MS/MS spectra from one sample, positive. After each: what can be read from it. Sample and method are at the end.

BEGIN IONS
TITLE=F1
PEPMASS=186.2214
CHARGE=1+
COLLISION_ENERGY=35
52.0027 18
57.0706 56 C4H9+
71.0862 100 C5H11+
85.1015 37 C6H13+
101.9030 23
127.1214 21
186.2220 63 C12H28N+ precursor
END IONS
The ion is C12H28N+. Estimated probability 1.00. It comes off at 1505 s.

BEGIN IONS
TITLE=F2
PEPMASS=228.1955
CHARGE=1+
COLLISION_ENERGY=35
55.0550 7 C4H7+
67.0550 31 C5H7+
69.0706 16 C5H9+
71.0863 5 C5H11+
81.0705 42 C6H9+
83.0860 32 C6H11+
88.0761 14 C4H10NO+
93.0704 10 C7H9+
95.0860 100 C7H11+
97.1017 19 C7H13+
102.0917 6 C5H12NO+
109.1016 50 C8H13+
111.0811 9 C7H11O+
119.0855 8 C9H11+
123.1174 11 C9H15+
133.1015 10 C10H13+ loss of C3H13NO2
149.1324 7 C11H17+ loss of C2H9NO2
175.1477 17 C13H19+ loss of 2 H2O + NH3
END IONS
The ion is C13H26NO2+. Estimated probability 1.00. It comes off at 1390 s.

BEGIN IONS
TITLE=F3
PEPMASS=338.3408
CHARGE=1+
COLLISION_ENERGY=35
57.0706 33 C4H9+
69.0706 67 C5H9+
70.0661 28 C4H8N+
81.0703 89 C6H9+
83.0862 100 C6H11+
97.1017 71 C7H13+
100.0581 31
105.9024 29
109.1016 31 C8H13+
114.0917 37 C6H12NO+
135.1173 29 C10H15+
END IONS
C22H44NO+; most likely C22H43NO as [M+H]+. No structure assigned. Estimated probability 0.89. It comes off at 1569 s.

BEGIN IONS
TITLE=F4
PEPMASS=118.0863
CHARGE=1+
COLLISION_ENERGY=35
56.9703 1
58.0658 7 C3H8N+ loss of C2H4O2
59.0736 6
62.0051 1
118.0865 100 C5H12NO2+ precursor
END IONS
The ion is C5H12NO2+. Estimated probability 1.00. It comes off at 1508 s.

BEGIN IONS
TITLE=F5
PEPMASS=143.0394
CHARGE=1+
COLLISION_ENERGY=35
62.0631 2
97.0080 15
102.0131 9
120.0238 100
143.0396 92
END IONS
Unknown. It comes off at 1222 s.

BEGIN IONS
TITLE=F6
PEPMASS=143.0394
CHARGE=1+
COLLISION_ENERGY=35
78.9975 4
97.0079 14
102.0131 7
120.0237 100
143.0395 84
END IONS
Unassigned. It comes off at 1268 s.

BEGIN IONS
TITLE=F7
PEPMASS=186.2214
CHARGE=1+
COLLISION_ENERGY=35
57.0707 62 C4H9+
71.0862 73 C5H11+
85.1018 60 C6H13+
108.9674 21
186.2216 100 C12H28N+ precursor
END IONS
The ion is C12H28N+. Class: Organonitrogen compounds. Estimated probability 1.00. It comes off at 1529 s.

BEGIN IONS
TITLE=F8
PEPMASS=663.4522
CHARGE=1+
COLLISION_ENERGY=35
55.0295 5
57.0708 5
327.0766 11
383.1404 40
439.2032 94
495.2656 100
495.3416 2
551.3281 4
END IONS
Not annotated. It comes off at 1399 s.

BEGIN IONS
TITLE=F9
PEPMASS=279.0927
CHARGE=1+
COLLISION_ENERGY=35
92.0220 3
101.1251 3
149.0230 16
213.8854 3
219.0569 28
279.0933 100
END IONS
Unknown. It comes off at 1646 s.

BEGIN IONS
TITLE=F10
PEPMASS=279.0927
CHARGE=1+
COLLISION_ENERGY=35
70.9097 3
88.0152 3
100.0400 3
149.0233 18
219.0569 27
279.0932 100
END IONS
Unknown. It comes off at 1529 s.

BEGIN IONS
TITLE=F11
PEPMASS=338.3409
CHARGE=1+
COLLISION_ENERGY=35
57.0706 38 C4H9+
69.0706 86 C5H9+
71.0861 49 C5H11+
81.0706 36 C6H9+
83.0860 100 C6H11+
95.0861 61 C7H11+
97.0653 41 C6H9O+
97.1017 89 C7H13+
100.0762 42 C5H10NO+
107.0860 24 C8H11+
109.1016 39 C8H13+
111.0809 29 C7H11O+
111.1175 31 C8H15+
114.0919 22 C6H12NO+
121.1016 47 C9H13+
135.1164 36 C10H15+
149.1331 26 C11H17+
294.9197 25
END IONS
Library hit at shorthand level: FA 22:1 amide | C22H43NO | [M+H]+. Class: fatty acid amide. It comes off at 1412 s.

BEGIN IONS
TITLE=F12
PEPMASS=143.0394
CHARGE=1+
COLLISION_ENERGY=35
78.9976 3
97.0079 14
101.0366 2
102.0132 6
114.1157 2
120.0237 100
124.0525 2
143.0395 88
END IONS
Unknown. It comes off at 1291 s.

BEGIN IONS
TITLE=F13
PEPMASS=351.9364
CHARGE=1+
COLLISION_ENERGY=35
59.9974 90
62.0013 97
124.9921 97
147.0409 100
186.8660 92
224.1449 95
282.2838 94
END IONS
Not annotated. It comes off at 1295 s.

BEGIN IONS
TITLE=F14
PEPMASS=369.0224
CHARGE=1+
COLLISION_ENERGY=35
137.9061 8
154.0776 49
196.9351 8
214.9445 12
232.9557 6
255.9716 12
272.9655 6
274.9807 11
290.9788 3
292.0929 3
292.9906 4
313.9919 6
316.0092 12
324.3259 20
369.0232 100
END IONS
Not annotated. It comes off at 1413 s.

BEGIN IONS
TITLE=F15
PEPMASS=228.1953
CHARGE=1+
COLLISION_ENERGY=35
67.0550 26 C5H7+
69.0342 16 C4H5O+
69.0702 15 C5H9+
81.0705 54 C6H9+
83.0861 61 C6H11+
95.0858 100 C7H11+
97.1017 26 C7H13+
109.1016 78 C8H13+
175.1483 22 C13H19+ loss of 2 H2O + NH3
210.1114 21
END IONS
The ion is C13H26NO2+. Estimated probability 1.00. It comes off at 1432 s.

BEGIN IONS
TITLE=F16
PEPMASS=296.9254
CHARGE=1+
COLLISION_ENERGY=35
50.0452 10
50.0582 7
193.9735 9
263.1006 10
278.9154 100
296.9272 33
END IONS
Unknown. It comes off at 1337 s.

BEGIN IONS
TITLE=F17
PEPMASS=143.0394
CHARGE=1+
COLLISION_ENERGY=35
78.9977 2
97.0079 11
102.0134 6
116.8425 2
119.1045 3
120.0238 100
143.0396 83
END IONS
Not annotated. It comes off at 1314 s.

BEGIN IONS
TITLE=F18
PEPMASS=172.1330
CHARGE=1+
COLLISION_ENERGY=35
59.0499 2
67.0550 43 C5H7+
71.0497 2
81.0705 5 C6H9+ loss of C3H9NO2
83.0862 5 C6H11+ loss of C3H7NO2
85.0654 2
91.0547 2
93.0704 3
95.0860 6 C7H11+ loss of C2H7NO2
109.1016 100 C8H13+ loss of CH5NO2
111.0809 3
119.0860 5 C9H11+ loss of 2 H2O + NH3
126.1109 3
137.0960 5 C9H13O+ loss of H2O + NH3
155.1065 7 C9H15O2+ loss of NH3
END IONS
The ion is C9H18NO2+. Estimated probability 1.00. It comes off at 1383 s.

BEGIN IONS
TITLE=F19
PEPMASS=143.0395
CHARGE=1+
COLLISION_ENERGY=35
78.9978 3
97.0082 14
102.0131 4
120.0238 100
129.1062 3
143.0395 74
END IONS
No confident match or formula. It comes off at 1337 s.

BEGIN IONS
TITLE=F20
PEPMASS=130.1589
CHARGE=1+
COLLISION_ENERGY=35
57.0706 7 C4H9+ loss of C4H11N
74.0970 19 C4H12N+ loss of C4H8
88.0763 1
130.1591 100 C8H20N+ precursor
END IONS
The ion is C8H20N+. Class: Organonitrogen compounds. Estimated probability 1.00. It comes off at 1655 s.

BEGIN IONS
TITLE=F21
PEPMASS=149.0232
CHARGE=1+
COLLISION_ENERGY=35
63.9294 2
65.0391 5 C5H5+ loss of C3O3
67.0281 2
77.9001 3
88.8660 3
109.8684 2
121.0286 26 C7H5O2+ loss of CO
121.0392 4
140.1749 2
149.0233 100 C8H5O3+ precursor
END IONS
The ion is C8H5O3+. Estimated probability 1.00. It comes off at 1255 s.

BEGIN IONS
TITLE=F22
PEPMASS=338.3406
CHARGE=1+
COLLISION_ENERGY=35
57.0706 16 C4H9+
69.0705 71 C5H9+
71.0861 44 C5H11+
81.0705 53 C6H9+
83.0862 100 C6H11+
85.1017 19 C6H13+
95.0861 47 C7H11+
97.0653 24 C6H9O+
97.1018 69 C7H13+
109.1011 16 C8H13+
111.1171 30 C8H15+
114.0917 28 C6H12NO+
121.1011 24 C9H13+
135.1170 17 C10H15+
139.1117 17 C9H15O+
200.0892 17
251.8053 17
289.9369 18
END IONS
[M+H]+ of C22H43NO. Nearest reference: FA 22:1 amide; the fit is partial. Compound class: fatty acid amide. It comes off at 1436 s.

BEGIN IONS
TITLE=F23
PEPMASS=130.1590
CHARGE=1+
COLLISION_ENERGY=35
57.0705 7 C4H9+ loss of C4H11N
65.9608 2
71.0645 2
72.0534 2
73.9206 2
74.0971 21 C4H12N+ loss of C4H8
83.9969 2
84.0449 3
84.0810 3
86.0064 3
88.0761 8
130.1591 100 C8H20N+ precursor
END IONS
The ion is C8H20N+. Class: Organonitrogen compounds. Estimated probability 0.99. It comes off at 1445 s.

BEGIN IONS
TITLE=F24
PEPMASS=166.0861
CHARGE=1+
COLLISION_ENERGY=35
92.0637 4
107.0495 100 C7H7O+ loss of C2H5NO
120.0810 4 C8H10N+ loss of CH2O2
166.0863 5 C9H12NO2+ precursor
END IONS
The ion is C9H12NO2+. Estimated probability 1.00. It comes off at 1386 s.

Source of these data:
Organism or sample type: Mus musculus
MS platform: Thermo Q Exactive Orbitrap
Sample metadata: material: placenta; genotype: wild type; method: HILIC, polarity switching, 13C-glucose tracing; chromatography: HILIC; SeQuant ZIC-HILIC (150 x 2.1mm,5um)
Title: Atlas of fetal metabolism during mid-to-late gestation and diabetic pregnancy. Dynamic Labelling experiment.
